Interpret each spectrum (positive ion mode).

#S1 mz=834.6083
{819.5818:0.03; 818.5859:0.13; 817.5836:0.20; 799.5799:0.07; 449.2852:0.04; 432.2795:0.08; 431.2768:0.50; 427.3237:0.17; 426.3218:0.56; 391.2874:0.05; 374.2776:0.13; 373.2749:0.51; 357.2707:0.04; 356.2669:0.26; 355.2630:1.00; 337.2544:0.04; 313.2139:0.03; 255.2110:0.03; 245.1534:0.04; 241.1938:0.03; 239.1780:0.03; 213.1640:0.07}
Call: Composition C48H84NO10+; not identified further. Likely class: Steroids and steroid derivatives. (p = 0.97). Retention time: 6.7 min.
Assigned peaks: 213.1640 C16H21+; 355.2630 C24H35O2+; 373.2749 C24H37O3+; 391.2874 C24H39O4+; 426.3218 C24H44NO5+; 431.2768 C33H35+; 817.5836 C48H81O10+

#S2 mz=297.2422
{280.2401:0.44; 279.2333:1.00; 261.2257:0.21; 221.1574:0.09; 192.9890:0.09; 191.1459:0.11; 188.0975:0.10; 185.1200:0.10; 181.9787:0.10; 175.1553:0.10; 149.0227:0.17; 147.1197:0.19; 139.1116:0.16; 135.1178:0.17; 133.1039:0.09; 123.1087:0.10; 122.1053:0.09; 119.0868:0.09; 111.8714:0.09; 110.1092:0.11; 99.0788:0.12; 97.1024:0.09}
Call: Composition C18H33O3+; not identified further. (p = 1.00). Retention time: 7.0 min.
Assigned peaks: 97.1024 C7H13+; 119.0868 C9H11+; 135.1178 C10H15+; 139.1116 C9H15O+; 279.2333 C18H31O2+

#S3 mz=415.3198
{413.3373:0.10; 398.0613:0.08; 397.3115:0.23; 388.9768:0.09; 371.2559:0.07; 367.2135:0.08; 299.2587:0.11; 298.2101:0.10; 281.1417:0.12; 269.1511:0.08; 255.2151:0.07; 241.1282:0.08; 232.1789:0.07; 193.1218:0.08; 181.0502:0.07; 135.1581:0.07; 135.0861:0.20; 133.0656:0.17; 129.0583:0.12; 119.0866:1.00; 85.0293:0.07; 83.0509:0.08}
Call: Composition C27H43O3+; not identified further. (p = 0.95). Retention time: 7.0 min.
Assigned peaks: 85.0293 C4H5O2+; 119.0866 C9H11+; 133.0656 C9H9O+; 299.2587 C18H35O3+; 397.3115 C27H41O2+

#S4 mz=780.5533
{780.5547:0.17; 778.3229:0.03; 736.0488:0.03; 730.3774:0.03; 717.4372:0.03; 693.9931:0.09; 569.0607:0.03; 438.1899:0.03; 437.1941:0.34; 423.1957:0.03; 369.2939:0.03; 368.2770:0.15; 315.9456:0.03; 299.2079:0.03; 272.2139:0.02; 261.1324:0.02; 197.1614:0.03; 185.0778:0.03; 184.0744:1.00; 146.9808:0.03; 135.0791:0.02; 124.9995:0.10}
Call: Likely formula C44H78NO8P ([M+H]+, ion C44H79NO8P+). Likely class: Glycerophospholipids. (p = 0.98). Retention time: 7.2 min.
Assigned peaks: 124.9995 C2H6O4P+; 184.0744 C5H15NO4P+; 780.5547 C44H79NO8P+ precursor

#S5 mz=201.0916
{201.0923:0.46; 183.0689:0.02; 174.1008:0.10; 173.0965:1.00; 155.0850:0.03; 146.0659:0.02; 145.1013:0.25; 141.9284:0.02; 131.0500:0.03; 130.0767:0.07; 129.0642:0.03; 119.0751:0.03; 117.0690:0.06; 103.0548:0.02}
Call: Composition C13H13O2+; not identified further. This ion alone may not settle the call. (p = 0.92). Retention time: 7.8 min.
Assigned peaks: 145.1013 C11H13+; 173.0965 C12H13O+; 201.0923 C13H13O2+ precursor

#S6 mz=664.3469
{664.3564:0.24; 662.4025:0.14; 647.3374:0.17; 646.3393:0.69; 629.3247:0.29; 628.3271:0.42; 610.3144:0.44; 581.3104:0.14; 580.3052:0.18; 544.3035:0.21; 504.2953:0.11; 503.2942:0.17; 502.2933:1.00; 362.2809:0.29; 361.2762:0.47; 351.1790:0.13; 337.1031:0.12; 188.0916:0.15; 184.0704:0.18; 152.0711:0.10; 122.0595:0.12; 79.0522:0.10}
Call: Formula only (level 4): C37H44F3N5O3, [M+H]+. Retention time: 7.9 min.
Assigned peaks: 152.0711 C8H10NO2+; 184.0704 C5H9F3N3O+; 580.3052 C35H41F3NO3+; 628.3271 C37H41F3N5O+; 646.3393 C37H43F3N5O2+; 664.3564 C37H45F3N5O3+ precursor

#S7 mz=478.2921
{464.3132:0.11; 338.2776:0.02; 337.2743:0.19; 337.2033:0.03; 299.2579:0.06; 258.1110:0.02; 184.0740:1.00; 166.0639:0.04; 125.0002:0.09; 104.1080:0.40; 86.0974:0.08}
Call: Composition C23H45NO7P+; not identified further. Likely class: Glycerophospholipids. (p = 1.00). Retention time: 8.0 min.
Assigned peaks: 86.0974 C5H12N+; 104.1080 C5H14NO+; 125.0002 C2H6O4P+; 166.0639 C5H13NO3P+; 184.0740 C5H15NO4P+; 299.2579 C18H35O3+; 337.2743 C21H37O3+

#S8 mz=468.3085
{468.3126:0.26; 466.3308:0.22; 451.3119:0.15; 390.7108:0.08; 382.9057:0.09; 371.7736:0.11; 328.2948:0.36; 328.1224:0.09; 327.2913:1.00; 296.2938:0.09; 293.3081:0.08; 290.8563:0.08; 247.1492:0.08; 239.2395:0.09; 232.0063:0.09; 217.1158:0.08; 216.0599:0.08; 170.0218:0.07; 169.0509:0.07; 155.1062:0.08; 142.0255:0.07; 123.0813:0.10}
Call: Lipid: LPE 17:0 (C22H46NO7P, [M+H]+). Retention time: 8.7 min.
Assigned peaks: 123.0813 C8H11O+; 169.0509 C8H9O4+; 170.0218 C3H9NO5P+; 247.1492 C19H19+; 327.2913 C20H39O3+; 468.3126 C22H47NO7P+ precursor

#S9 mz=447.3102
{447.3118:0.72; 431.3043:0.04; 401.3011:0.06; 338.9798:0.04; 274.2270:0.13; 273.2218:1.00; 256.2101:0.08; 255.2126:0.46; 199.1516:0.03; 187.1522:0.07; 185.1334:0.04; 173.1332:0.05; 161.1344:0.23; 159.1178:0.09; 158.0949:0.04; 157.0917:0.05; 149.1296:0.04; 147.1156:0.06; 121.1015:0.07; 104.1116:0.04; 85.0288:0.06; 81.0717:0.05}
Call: Likely formula C27H42O5 ([M+H]+, ion C27H43O5+). (p = 0.93). Retention time: 8.9 min.
Assigned peaks: 85.0288 C4H5O2+; 121.1015 C9H13+; 159.1178 C12H15+; 173.1332 C13H17+; 185.1334 C14H17+; 255.2126 C19H27+; 273.2218 C19H29O+; 447.3118 C27H43O5+ precursor
Ranked candidates for C27H42O5 [M+H]+: 0.30 CC1COC2(OC3CC4C5CCC6CC(O)CCC6(C)C5CCC4(C)C3C2C)C(O)C1=O; 0.04 CC1C2C(CC3C4CCC5CC(O)CCC5(C)C4CCC32C)OC12CCC(C(=O)O)CO2 (in silico); 0.66 something else

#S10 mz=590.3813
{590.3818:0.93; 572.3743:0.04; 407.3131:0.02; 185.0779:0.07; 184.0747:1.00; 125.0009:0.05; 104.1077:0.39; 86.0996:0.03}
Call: Likely formula C30H56NO8P ([M+H]+, ion C30H57NO8P+). Likely class: Glycerophospholipids. (p = 0.95). Retention time: 8.9 min.
Assigned peaks: 104.1077 C5H14NO+; 125.0009 C2H6O4P+; 184.0747 C5H15NO4P+; 572.3743 C30H55NO7P+; 590.3818 C30H57NO8P+ precursor
Ranked candidates for C30H56NO8P [M+H]+: 0.13 CCCCCc1oc(CCCCCCCCCCC(=O)OCC(O)COP(=O)([O-])OCC[N+](C)(C)C)c(C)c1C (in silico); 0.07 CCCCCc1oc(CCCCCCCCCCC(=O)OC(CO)COP(=O)([O-])OCC[N+](C)(C)C)c(C)c1C (in silico); 0.80 something else

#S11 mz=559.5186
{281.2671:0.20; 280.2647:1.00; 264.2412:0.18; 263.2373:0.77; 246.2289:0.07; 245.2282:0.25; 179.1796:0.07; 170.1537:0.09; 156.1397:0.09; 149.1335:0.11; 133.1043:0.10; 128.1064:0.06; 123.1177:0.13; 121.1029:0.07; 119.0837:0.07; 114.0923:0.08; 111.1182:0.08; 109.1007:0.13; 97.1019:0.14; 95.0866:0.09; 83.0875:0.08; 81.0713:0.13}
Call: Composition C36H67N2O2+; not identified further. (p = 0.97). Retention time: 9.7 min.
Assigned peaks: 95.0866 C7H11+; 97.1019 C7H13+; 109.1007 C8H13+; 111.1182 C8H15+; 114.0923 C6H12NO+; 123.1177 C9H15+; 149.1335 C11H17+; 156.1397 C9H18NO+; 179.1796 C13H23+; 245.2282 C18H29+; 263.2373 C18H31O+; 280.2647 C18H34NO+

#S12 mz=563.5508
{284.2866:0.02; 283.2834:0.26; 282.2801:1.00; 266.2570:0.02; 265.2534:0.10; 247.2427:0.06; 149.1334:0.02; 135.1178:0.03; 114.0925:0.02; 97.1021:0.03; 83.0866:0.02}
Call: Composition C36H71N2O2+; not identified further. Likely class: Fatty Acyls. (p = 1.00). Retention time: 10.3 min.
Assigned peaks: 247.2427 C18H31+; 265.2534 C18H33O+; 282.2801 C18H36NO+

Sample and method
Organism or sample type: Mus musculus
Acquired on: maXis 4G
Preparation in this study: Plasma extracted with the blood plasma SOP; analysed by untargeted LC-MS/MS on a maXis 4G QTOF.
This injection: group: specific-pathogen-free mouse
Project: Nobel twin study blood plasma
Repository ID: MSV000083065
